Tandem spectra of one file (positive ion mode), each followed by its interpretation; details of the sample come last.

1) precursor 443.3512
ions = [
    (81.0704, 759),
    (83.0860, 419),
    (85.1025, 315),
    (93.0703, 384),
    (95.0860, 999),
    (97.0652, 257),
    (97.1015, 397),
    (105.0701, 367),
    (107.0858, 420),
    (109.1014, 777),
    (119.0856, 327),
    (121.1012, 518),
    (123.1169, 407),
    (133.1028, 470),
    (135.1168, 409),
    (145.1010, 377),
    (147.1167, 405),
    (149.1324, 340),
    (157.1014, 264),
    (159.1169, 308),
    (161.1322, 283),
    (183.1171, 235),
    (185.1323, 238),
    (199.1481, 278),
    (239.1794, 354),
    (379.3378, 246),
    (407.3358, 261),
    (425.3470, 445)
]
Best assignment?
Peaks explained: 109.1014 C8H13+, 107.0858 C8H11+, 95.0860 C7H11+, 81.0704 C6H9+. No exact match. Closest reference: cholestan-6-oxo-3,5-diol (LMST01010126), CC(C)CCCC(C)C1CCC2C3CC(=O)C4(O)CC(O)CCC4(C)C3CCC12C ([M+H-H2O]+ 401.3414), shifted by +42.0106 (+C2H2O). Ion formula C29H47O3+. The link is tentative. It comes off at 5.7 min.

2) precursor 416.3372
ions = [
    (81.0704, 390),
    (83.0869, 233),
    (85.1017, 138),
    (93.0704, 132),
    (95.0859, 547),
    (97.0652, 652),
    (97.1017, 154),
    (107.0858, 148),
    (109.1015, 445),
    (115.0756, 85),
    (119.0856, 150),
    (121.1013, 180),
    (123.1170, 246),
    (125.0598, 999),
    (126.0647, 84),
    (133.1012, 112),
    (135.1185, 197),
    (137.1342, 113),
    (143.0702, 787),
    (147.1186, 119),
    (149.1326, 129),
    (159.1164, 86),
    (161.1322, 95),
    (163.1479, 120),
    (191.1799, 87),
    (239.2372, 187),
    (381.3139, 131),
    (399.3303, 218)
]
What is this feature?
Fragments: 143.0702 C7H11O3+, 125.0598 C7H9O2+, 97.0652 C6H9O+, 95.0859 C7H11+. Likely formula C23H42O5 ([M+NH4]+, ion C23H46NO5+). It comes off at 5.9 min.

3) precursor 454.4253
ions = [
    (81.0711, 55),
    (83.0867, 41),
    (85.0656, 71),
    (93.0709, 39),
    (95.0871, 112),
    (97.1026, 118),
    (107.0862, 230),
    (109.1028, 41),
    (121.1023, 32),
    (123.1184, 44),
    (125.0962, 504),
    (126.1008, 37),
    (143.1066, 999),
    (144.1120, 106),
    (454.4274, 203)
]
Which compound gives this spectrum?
Peaks explained: 143.1066 C8H15O2+, 107.0862 C8H11+, 85.0656 C5H9O+. Ion formula C28H56NO3+; adduct and structure open. It comes off at 6.4 min.

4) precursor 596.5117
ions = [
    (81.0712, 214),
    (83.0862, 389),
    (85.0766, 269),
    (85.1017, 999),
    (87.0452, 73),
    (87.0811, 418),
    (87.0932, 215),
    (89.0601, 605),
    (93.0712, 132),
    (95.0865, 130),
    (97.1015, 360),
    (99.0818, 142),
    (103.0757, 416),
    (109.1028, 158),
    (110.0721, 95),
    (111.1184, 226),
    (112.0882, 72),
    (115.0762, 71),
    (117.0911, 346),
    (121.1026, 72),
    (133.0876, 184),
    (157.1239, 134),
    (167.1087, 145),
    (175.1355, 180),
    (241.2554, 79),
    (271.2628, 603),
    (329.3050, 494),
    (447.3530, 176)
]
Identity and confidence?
Fragments: 271.2628 C17H35O2+, 87.0811 C5H11O+, 85.1017 C6H13+. Likely formula C32H66O8 ([M+NH4]+, ion C32H70NO8+). Class: Organooxygen compounds. It comes off at 6.2 min.

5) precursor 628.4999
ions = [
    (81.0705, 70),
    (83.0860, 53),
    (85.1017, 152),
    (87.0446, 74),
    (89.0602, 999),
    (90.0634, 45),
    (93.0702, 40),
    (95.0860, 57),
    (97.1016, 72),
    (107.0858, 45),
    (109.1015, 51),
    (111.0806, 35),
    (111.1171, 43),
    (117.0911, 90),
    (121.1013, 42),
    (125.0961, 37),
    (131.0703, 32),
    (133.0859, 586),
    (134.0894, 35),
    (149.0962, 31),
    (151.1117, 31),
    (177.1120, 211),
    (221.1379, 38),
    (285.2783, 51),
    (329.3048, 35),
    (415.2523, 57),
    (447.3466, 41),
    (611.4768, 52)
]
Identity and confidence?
Assigned ions: 177.1120 C8H17O4+, 117.0911 C6H13O2+, 97.1016 C7H13+, 89.0602 C4H9O2+, 87.0446 C4H7O2+, 85.1017 C6H13+. Likely formula C32H66O10 ([M+NH4]+, ion C32H70NO10+). Class: Organooxygen compounds. It comes off at 5.8 min.
Ranked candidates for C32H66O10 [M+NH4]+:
50% CCCCCCCCCCCCCCOCCOCCOCCOCCOCCOCCOCCOCCOCCO
50% not listed

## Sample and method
Listed for the study as a whole: Homo sapiens, environmental samples
MS platform: Orbitrap (Q-Exactive)
Preparation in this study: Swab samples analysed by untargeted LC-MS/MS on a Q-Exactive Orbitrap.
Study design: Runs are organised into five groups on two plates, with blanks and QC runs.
Material: swab
